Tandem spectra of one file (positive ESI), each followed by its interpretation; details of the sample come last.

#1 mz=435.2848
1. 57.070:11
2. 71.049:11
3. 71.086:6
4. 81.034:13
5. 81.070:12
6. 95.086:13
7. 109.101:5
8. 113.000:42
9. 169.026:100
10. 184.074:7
Likely formula C22H43O6P ([M+H]+, ion C22H44O6P+). Confidence 0.94. tR 479 s.
Chance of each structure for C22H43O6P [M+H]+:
CCCCCCCCC=CCCCCCCC=COCC(O)COP(=O)(O)OC (in silico) (15%)
something else (85%)
Peaks:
169.026 C4H10O5P+
113.000 CH6O4P+
109.101 C8H13+
95.086 C7H11+
81.070 C6H9+
81.034 C5H5O+
71.086 C5H11+
71.049 C4H7O+
57.070 C4H9+

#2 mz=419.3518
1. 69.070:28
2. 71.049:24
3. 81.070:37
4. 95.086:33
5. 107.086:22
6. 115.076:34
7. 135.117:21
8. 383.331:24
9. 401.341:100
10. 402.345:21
The ion is C27H47O3+. Likely class: Steroids and steroid derivatives. Confidence 1.00. tR 486 s.
Peaks:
401.341 C27H45O2+
383.331 C27H43O+
135.117 C10H15+
115.076 C6H11O2+
107.086 C8H11+
95.086 C7H11+
81.070 C6H9+
71.049 C4H7O+
69.070 C5H9+

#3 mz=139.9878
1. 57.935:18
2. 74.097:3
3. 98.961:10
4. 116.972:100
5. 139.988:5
Unassigned. tR 486 s.

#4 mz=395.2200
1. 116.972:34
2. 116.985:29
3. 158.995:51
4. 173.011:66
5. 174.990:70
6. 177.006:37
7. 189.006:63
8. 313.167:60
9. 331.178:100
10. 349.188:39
No annotation. tR 492 s.

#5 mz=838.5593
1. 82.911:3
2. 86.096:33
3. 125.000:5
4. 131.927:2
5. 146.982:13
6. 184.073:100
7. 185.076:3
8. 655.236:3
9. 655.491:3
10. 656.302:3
The ion is C46H81NO10P+. Likely class: Glycerophospholipids. Confidence 0.97. tR 492 s.
Peaks:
184.073 C5H15NO4P+
125.000 C2H6O4P+
86.096 C5H12N+

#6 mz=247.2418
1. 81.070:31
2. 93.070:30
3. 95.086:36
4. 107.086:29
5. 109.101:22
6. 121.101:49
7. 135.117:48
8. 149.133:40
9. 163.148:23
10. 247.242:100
The ion is C18H31+. Confidence 1.00. tR 499 s.
Peaks:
247.242 C18H31+ (precursor)
163.148 C12H19+
149.133 C11H17+
135.117 C10H15+
121.101 C9H13+
109.101 C8H13+
107.086 C8H11+
95.086 C7H11+
93.070 C7H9+
81.070 C6H9+

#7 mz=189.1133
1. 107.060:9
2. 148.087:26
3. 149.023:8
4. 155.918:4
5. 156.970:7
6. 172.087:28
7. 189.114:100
The ion is C10H13N4+. Confidence 1.00. tR 503 s.
Peaks:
189.114 C10H13N4+ (precursor)
172.087 C10H10N3+
148.087 C8H10N3+
107.060 C6H7N2+

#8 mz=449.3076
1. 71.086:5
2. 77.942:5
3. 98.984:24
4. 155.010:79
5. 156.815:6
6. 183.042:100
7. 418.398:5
No annotation. tR 510 s.

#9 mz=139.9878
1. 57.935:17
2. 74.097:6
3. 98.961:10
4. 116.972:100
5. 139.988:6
No annotation. tR 516 s.

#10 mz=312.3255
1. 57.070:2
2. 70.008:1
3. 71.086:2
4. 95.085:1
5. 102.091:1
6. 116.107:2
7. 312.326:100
Likely formula C20H41NO ([M+H]+, ion C20H42NO+). Confidence 0.82. tR 526 s.
Peaks:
312.326 C20H42NO+ (precursor)
116.107 C6H14NO+
102.091 C5H12NO+
95.085 C7H11+
71.086 C5H11+
57.070 C4H9+

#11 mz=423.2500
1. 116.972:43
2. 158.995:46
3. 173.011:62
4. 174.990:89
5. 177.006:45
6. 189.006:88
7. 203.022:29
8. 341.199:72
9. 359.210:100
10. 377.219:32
Not annotated. tR 529 s.

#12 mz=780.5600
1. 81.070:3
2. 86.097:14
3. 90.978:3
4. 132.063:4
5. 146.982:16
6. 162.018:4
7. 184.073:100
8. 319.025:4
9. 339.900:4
Unknown. tR 530 s.

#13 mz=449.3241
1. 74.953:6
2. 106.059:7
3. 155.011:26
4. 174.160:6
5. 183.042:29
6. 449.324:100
No annotation. tR 535 s.

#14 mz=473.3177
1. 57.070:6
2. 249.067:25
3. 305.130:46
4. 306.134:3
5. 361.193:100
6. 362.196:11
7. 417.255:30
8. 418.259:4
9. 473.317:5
Likely formula C29H45O3P ([M+H]+, ion C29H46O3P+). Likely class: Benzene and substituted derivatives. Confidence 0.94. tR 543 s.
Chance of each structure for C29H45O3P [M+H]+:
CC(C)(C)c1ccc(OP(C)(=O)Oc2ccc(C(C)(C)C)cc2C(C)(C)C)c(C(C)(C)C)c1 (25%)
bis(2,4-ditert-butylphenyl) methyl phosphite, COP(Oc1ccc(C(C)(C)C)cc1C(C)(C)C)Oc1ccc(C(C)(C)C)cc1C(C)(C)C (14%)
Cc1cc(C(C)(C)C)c(OP(O)Oc2ccc(C(C)(C)C)cc2C(C)(C)C)c(C(C)(C)C)c1 (11%)
something else (50%)
Peaks:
473.317 C29H46O3P+ (precursor)
417.255 C25H38O3P+
361.193 C21H30O3P+
305.130 C17H22O3P+
249.067 C13H14O3P+
57.070 C4H9+

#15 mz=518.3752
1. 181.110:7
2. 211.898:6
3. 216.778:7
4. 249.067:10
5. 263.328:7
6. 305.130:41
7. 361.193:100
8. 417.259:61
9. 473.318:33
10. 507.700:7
No confident match or formula. tR 544 s.

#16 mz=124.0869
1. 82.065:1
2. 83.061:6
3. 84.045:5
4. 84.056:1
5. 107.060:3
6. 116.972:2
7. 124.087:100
The ion is C6H10N3+. Likely class: Diazines. Confidence 1.00. tR 568 s.
Peaks:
124.087 C6H10N3+ (precursor)
107.060 C6H7N2+
84.056 C3H6N3+
83.061 C4H7N2+
82.065 C5H8N+

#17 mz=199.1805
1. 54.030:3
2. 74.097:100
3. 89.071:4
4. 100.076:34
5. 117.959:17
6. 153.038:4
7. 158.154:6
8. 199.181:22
Likely formula C11H22N2O ([M+H]+, ion C11H23N2O+). Likely class: Organic carbonic acids and derivatives. Confidence 0.98. tR 569 s.
Chance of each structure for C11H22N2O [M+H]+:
3-cyclohexyl-1,1-diethylurea, CCN(CC)C(=O)NC1CCCCC1 (35%)
something else (65%)
Peaks:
199.181 C11H23N2O+ (precursor)
158.154 C9H20NO+
100.076 C5H10NO+
74.097 C4H12N+

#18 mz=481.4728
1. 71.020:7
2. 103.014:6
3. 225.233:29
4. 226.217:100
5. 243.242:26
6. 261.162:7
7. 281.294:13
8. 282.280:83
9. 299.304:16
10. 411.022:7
Likely formula C30H60N2O2 ([M+H]+, ion C30H61N2O2+). Confidence 0.94. tR 580 s.
Chance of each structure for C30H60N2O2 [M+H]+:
CCCCCCCCCCCCCCCC(=O)NCCNC(=O)CCCCCCCCCCC (in silico) (18%)
something else (82%)
Peaks:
282.280 C18H36NO+
281.294 C18H37N2+
243.242 C14H31N2O+
226.217 C14H28NO+
225.233 C14H29N2+

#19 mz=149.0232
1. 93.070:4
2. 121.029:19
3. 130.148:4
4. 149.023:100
The ion is C8H5O3+. Confidence 0.99. tR 581 s.
Peaks:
149.023 C8H5O3+ (precursor)
121.029 C7H5O2+

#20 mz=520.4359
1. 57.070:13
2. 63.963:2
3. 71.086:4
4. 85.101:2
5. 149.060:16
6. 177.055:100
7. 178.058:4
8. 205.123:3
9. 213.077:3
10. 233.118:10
Likely formula C32H54O4 ([M+NH4]+, ion C32H58NO4+). Confidence 0.99. tR 602 s.
Peaks:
233.118 C14H17O3+
177.055 C10H9O3+
149.060 C9H9O2+
57.070 C4H9+

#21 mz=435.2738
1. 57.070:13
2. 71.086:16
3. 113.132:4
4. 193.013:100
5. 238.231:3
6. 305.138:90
Likely formula C25H38O6 ([M+H]+, ion C25H39O6+). Likely class: Benzene and substituted derivatives. Confidence 0.98. tR 608 s.
Chance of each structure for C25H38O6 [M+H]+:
2,5-bis(2-ethylhexoxycarbonyl)benzoic acid, CCCCC(CC)COC(=O)c1ccc(C(=O)OCC(CC)CCCC)c(C(=O)O)c1 (10%)
2,4-Di-(2-ethylhexyl) trimellitate, CCCCC(CC)COC(=O)c1ccc(C(=O)O)c(C(=O)OCC(CC)CCCC)c1 (6%)
3,4-bis(2-ethylhexoxycarbonyl)benzoic acid, CCCCC(CC)COC(=O)c1ccc(C(=O)O)cc1C(=O)OCC(CC)CCCC (6%)
2,5-bis(octoxycarbonyl)benzoic acid, CCCCCCCCOC(=O)c1ccc(C(=O)OCCCCCCCC)c(C(=O)O)c1 (4%)
something else (74%)
Peaks:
305.138 C17H21O5+
193.013 C9H5O5+
71.086 C5H11+
57.070 C4H9+

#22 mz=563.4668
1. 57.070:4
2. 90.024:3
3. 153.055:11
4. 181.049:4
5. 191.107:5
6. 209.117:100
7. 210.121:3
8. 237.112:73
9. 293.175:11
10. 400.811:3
Likely formula C35H62O5 ([M+H]+, ion C35H63O5+). Confidence 0.95. tR 618 s.
Peaks:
293.175 C17H25O4+
237.112 C13H17O4+
209.117 C12H17O3+
191.107 C12H15O2+
181.049 C9H9O4+
153.055 C8H9O3+

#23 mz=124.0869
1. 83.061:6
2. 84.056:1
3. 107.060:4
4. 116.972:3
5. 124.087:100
The ion is C6H10N3+. Likely class: Diazines. Confidence 1.00. tR 655 s.
Peaks:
124.087 C6H10N3+ (precursor)
107.060 C6H7N2+
84.056 C3H6N3+
83.061 C4H7N2+

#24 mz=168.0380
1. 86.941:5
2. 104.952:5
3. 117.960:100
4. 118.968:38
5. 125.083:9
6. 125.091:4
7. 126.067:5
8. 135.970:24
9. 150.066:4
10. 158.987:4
No confident match or formula. tR 660 s.

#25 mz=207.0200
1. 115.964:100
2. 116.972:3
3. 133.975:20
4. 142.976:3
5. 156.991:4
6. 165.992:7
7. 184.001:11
No confident match or formula. tR 661 s.

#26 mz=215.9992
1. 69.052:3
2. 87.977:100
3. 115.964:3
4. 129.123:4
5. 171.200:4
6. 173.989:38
No annotation. tR 663 s.

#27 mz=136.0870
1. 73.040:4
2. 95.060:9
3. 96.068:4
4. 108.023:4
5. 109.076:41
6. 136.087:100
The ion is C7H10N3+. Confidence 1.00. tR 675 s.
Peaks:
136.087 C7H10N3+ (precursor)
109.076 C6H9N2+
95.060 C5H7N2+

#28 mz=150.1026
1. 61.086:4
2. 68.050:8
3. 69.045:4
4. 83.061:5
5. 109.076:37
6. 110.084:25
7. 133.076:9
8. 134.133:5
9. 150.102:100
The ion is C8H12N3+. Confidence 1.00. tR 677 s.
Peaks:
150.102 C8H12N3+ (precursor)
133.076 C8H9N2+
109.076 C6H9N2+
83.061 C4H7N2+
69.045 C3H5N2+
68.050 C4H6N+

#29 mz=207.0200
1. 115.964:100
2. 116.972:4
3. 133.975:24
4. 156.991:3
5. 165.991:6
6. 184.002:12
Unassigned. tR 691 s.

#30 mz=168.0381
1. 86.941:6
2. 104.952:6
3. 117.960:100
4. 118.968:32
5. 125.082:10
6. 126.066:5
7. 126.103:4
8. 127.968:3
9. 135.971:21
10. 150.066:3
No annotation. tR 693 s.

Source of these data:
Organism: Mus musculus
Acquired on: Q Exactive
Preparation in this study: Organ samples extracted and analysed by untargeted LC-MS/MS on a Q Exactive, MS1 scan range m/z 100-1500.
Sample metadata: sex: female
Project: ABX 3D Mouse Plates 22-28
Repository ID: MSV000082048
